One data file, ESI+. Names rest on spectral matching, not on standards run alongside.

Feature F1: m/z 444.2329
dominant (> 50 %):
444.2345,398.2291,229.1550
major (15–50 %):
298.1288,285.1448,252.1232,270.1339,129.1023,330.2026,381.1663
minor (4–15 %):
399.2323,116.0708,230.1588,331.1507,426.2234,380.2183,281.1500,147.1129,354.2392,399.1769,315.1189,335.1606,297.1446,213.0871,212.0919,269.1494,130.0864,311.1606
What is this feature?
Likely formula C20H33N3O8 ([M+H]+, ion C20H34N3O8+). Retention time: 2.3 min.
Fragment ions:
  444.2345 precursor
  426.2234 C20H32N3O7+ (H2O lost)
  399.1769 C18H27N2O8+ (C2H7N lost)
  398.2291 C19H32N3O6+ (CH2O2 lost)
  381.1663 C18H25N2O7+ (C2H9NO lost)
  380.2183 C19H30N3O5+ (CH2O2 + H2O lost)
  354.2392 C18H32N3O4+ (C2H2O4 lost)
  335.1606 C17H23N2O5+
  331.1507 C14H23N2O7+
  330.2026 C15H28N3O5+
  315.1189 C13H19N2O7+
  311.1606 C15H23N2O5+
  298.1288 C14H20NO6+
  297.1446 C14H21N2O5+
  285.1448 C13H21N2O5+
  281.1500 C14H21N2O4+
  270.1339 C13H20NO5+
  269.1494 C13H21N2O4+
  252.1232 C13H18NO4+
  229.1550 C11H21N2O3+
  213.0871 C9H13N2O4+
  212.0919 C10H14NO4+
  147.1129 C6H15N2O2+
  130.0864 C6H12NO2+
  116.0708 C5H10NO2+

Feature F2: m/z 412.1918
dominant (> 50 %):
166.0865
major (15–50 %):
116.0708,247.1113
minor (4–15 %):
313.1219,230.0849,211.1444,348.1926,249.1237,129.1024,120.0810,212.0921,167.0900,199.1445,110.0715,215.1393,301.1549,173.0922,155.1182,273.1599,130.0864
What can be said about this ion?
Likely formula C19H29N3O5S ([M+H]+, ion C19H30N3O5S+). Retention time: 2.4 min.
Ranked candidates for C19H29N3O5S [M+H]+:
  CC(C)C(N)C(=O)NC(CCS(C)=O)C(=O)NC(Cc1ccccc1)C(=O)O (in silico) 0.10
  not listed 0.90
Fragment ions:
  348.1926 C18H26N3O4+ (CH4OS lost)
  313.1219 C14H21N2O4S+ (C5H9NO lost)
  301.1549 C17H21N2O3+
  273.1599 C16H21N2O2+
  249.1237 C13H17N2O3+
  230.0849 C10H16NO3S+
  215.1393 C10H19N2O3+
  212.0921 C10H14NO4+
  211.1444 C11H19N2O2+
  199.1445 C10H19N2O2+
  173.0922 C7H13N2O3+
  166.0865 C9H12NO2+
  155.1182 C8H15N2O+
  130.0864 C6H12NO2+
  116.0708 C5H10NO2+
  110.0715 C5H8N3+

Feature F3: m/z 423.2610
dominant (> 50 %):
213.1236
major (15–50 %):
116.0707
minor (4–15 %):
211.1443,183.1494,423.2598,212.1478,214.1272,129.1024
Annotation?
Likely formula C21H34N4O5 ([M+H]+, ion C21H35N4O5+). Retention time: 2.3 min.
Fragment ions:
  423.2598 precursor
  213.1236 C10H17N2O3+
  211.1443 C11H19N2O2+
  183.1494 C10H19N2O+
  116.0707 C5H10NO2+

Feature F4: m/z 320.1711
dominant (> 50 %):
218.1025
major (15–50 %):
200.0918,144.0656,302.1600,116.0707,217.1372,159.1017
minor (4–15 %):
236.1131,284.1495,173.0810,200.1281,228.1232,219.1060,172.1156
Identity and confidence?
Likely formula C14H25NO7 ([M+H]+, ion C14H26NO7+). Likely class: Carboxylic acids and derivatives. Retention time: 2.3 min.
Fragment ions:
  302.1600 C14H24NO6+ (H2O lost)
  284.1495 C14H22NO5+ (2 H2O lost)
  236.1131 C9H18NO6+ (C5H8O lost)
  228.1232 C11H18NO4+ (C3H8O3 lost)
  218.1025 C9H16NO5+
  200.1281 C10H18NO3+
  200.0918 C9H14NO4+
  173.0810 C8H13O4+
  159.1017 C8H15O3+
  144.0656 C6H10NO3+
  116.0707 C5H10NO2+

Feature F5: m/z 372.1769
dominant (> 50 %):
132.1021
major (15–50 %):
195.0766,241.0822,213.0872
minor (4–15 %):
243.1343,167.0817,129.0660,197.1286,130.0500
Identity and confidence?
Likely formula C16H25N3O7 ([M+H]+, ion C16H26N3O7+). Retention time: 2.3 min.
Ranked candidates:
  Glu-Glu-Ile, CCC(C)C(NC(=O)C(CCC(=O)O)NC(=O)C(N)CCC(=O)O)C(=O)O as [M+H-H2O]+ 0.05
  Glu-Glu-Leu, CC(C)CC(NC(=O)C(CCC(=O)O)NC(=O)C(N)CCC(=O)O)C(=O)O as [M+H-H2O]+ 0.04
  CCC(C)C(NC(=O)C(CCC(=O)O)NC(=O)C1CCC(=O)N1)C(=O)O as [M+H]+ (in silico) 0.04
  not listed 0.87
Fragment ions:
  243.1343 C11H19N2O4+
  241.0822 C10H13N2O5+
  213.0872 C9H13N2O4+
  197.1286 C10H17N2O2+
  195.0766 C9H11N2O3+
  167.0817 C8H11N2O2+
  132.1021 C6H14NO2+
  130.0500 C5H8NO3+
  129.0660 C5H9N2O2+

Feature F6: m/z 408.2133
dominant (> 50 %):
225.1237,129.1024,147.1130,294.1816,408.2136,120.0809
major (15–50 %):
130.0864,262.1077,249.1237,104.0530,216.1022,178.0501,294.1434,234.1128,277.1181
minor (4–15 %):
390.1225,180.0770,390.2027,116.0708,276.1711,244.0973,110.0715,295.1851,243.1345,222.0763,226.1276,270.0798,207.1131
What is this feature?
Likely formula C20H29N3O6 ([M+H]+, ion C20H30N3O6+). Retention time: 2.4 min.
Fragment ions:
  408.2136 precursor
  390.2027 C20H28N3O5+ (H2O lost)
  294.1816 C15H24N3O3+
  277.1181 C14H17N2O4+
  276.1711 C15H22N3O2+
  262.1077 C14H16NO4+
  249.1237 C13H17N2O3+
  244.0973 C14H14NO3+
  243.1345 C11H19N2O4+
  234.1128 C13H16NO3+
  225.1237 C11H17N2O3+
  222.0763 C11H12NO4+
  216.1022 C13H14NO2+
  207.1131 C11H15N2O2+
  180.0770 C8H10N3O2+
  178.0501 C9H8NO3+
  147.1130 C6H15N2O2+
  130.0864 C6H12NO2+
  116.0708 C5H10NO2+
  110.0715 C5H8N3+

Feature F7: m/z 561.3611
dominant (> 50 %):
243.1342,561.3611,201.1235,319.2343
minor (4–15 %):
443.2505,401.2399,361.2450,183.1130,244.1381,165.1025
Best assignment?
[M+H]+ of deferoxamine (C25H48N6O8); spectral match. CC(=O)N(O)CCCCCNC(=O)CCC(=O)N(O)CCCCCNC(=O)CCC(=O)N(O)CCCCCN A positional isomer or stereoisomer could give the same spectrum. Retention time: 2.3 min.
Fragment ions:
  561.3611 precursor
  443.2505 C20H35N4O7+
  401.2399 C18H33N4O6+
  361.2450 C16H33N4O5+
  319.2343 C14H31N4O4+
  243.1342 C11H19N2O4+
  201.1235 C9H17N2O3+
  183.1130 C9H15N2O2+
  165.1025 C9H13N2O+

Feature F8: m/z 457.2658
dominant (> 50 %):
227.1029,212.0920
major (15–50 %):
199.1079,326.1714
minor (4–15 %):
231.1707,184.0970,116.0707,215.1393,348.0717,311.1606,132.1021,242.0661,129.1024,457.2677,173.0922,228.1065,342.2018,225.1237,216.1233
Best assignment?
Likely formula C21H36N4O7 ([M+H]+, ion C21H37N4O7+). Retention time: 2.3 min.
Fragment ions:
  457.2677 precursor
  342.2018 C16H28N3O5+
  326.1714 C15H24N3O5+
  311.1606 C15H23N2O5+
  242.0661 C10H12NO6+
  231.1707 C11H23N2O3+
  227.1029 C10H15N2O4+
  225.1237 C11H17N2O3+
  216.1233 C10H18NO4+
  215.1393 C10H19N2O3+
  212.0920 C10H14NO4+
  199.1079 C9H15N2O3+
  184.0970 C9H14NO3+
  173.0922 C7H13N2O3+
  132.1021 C6H14NO2+
  116.0707 C5H10NO2+

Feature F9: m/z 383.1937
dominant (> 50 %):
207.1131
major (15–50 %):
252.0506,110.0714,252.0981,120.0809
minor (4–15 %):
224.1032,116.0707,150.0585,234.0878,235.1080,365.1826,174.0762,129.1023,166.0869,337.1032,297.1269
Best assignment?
Likely formula C17H26N4O6 ([M+H]+, ion C17H27N4O6+). Retention time: 2.4 min.
Fragment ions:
  365.1826 C17H25N4O5+ (H2O lost)
  252.0981 C11H14N3O4+
  252.0506 C11H10NO6+
  235.1080 C12H15N2O3+
  234.0878 C11H12N3O3+
  224.1032 C10H14N3O3+
  207.1131 C11H15N2O2+
  174.0762 C7H12NO4+
  166.0869 C9H12NO2+
  116.0707 C5H10NO2+
  110.0714 C5H8N3+

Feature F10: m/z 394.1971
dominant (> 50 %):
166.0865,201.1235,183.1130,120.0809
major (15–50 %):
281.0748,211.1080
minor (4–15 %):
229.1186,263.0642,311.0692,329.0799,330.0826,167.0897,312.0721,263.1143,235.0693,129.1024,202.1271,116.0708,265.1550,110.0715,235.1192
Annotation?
Likely formula C19H27N3O6 ([M+H]+, ion C19H28N3O6+). Retention time: 2.3 min.
Ranked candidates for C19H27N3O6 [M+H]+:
  Glu-Val-Phe, CC(C)C(NC(=O)C(N)CCC(=O)O)C(=O)NC(Cc1ccccc1)C(=O)O 0.11
  not listed 0.89
Fragment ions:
  265.1550 C14H21N2O3+
  229.1186 C10H17N2O4+
  211.1080 C10H15N2O3+
  201.1235 C9H17N2O3+
  183.1130 C9H15N2O2+
  166.0865 C9H12NO2+
  116.0708 C5H10NO2+
  110.0715 C5H8N3+

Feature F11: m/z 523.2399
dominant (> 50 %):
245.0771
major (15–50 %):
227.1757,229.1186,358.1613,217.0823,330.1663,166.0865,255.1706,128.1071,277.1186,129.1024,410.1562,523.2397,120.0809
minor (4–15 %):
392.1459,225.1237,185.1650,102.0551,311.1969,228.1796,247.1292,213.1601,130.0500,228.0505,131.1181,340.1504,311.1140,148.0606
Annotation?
Likely formula C24H34N4O9 ([M+H]+, ion C24H35N4O9+). Retention time: 2.4 min.
Fragment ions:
  523.2397 precursor
  410.1562 C18H24N3O8+
  392.1459 C18H22N3O7+
  358.1613 C15H24N3O7+
  340.1504 C15H22N3O6+
  330.1663 C14H24N3O6+
  311.1969 C16H27N2O4+
  311.1140 C15H19O7+
  277.1186 C14H17N2O4+
  255.1706 C13H23N2O3+
  247.1292 C10H19N2O5+
  245.0771 C9H13N2O6+
  229.1186 C10H17N2O4+
  228.0505 C9H10NO6+
  227.1757 C12H23N2O2+
  225.1237 C11H17N2O3+
  217.0823 C8H13N2O5+
  213.1601 C11H21N2O2+
  185.1650 C10H21N2O+
  166.0865 C9H12NO2+
  148.0606 C5H10NO4+
  131.1181 C6H15N2O+
  130.0500 C5H8NO3+
  128.1071 C7H14NO+
  102.0551 C4H8NO2+

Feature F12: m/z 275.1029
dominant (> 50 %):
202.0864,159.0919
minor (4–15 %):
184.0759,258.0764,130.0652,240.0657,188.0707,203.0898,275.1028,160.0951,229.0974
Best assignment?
Likely formula C14H14N2O4 ([M+H]+, ion C14H15N2O4+). Retention time: 2.4 min.
Ranked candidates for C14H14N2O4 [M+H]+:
  CC1(C(=O)O)NC(C(=O)O)Cc2c1[nH]c1ccccc21 0.31
  O=C(O)CC1NC(C(=O)O)Cc2c1[nH]c1ccccc21 (in silico) 0.09
  3-(1H-indol-3-yl)-2-(2-oxopropanoylamino)propanoic acid, CC(=O)C(=O)NC(Cc1c[nH]c2ccccc12)C(=O)O (in silico) 0.03
  not listed 0.57
Fragment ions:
  275.1028 precursor
  258.0764 C14H12NO4+ (NH3 lost)
  240.0657 C14H10NO3+ (H2O + NH3 lost)
  229.0974 C13H13N2O2+ (CH2O2 lost)
  202.0864 C12H12NO2+ (C2H3NO2 lost)
  188.0707 C11H10NO2+ (C3H5NO2 lost)
  184.0759 C12H10NO+ (C2H5NO3 lost)
  159.0919 C10H11N2+
  130.0652 C9H8N+

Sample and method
Organism: Streptomyces sp. BK674
Instrument: Q Exactive
Method: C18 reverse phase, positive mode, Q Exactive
Medium: R2A
Strain: Streptomyces sp. BK674
Material: culture supernatant
Extract: methanol-water (1:1)
Project: Populus trees 153 microbial isolates
Tags: Populus tree, Plant-microbiome
Accession: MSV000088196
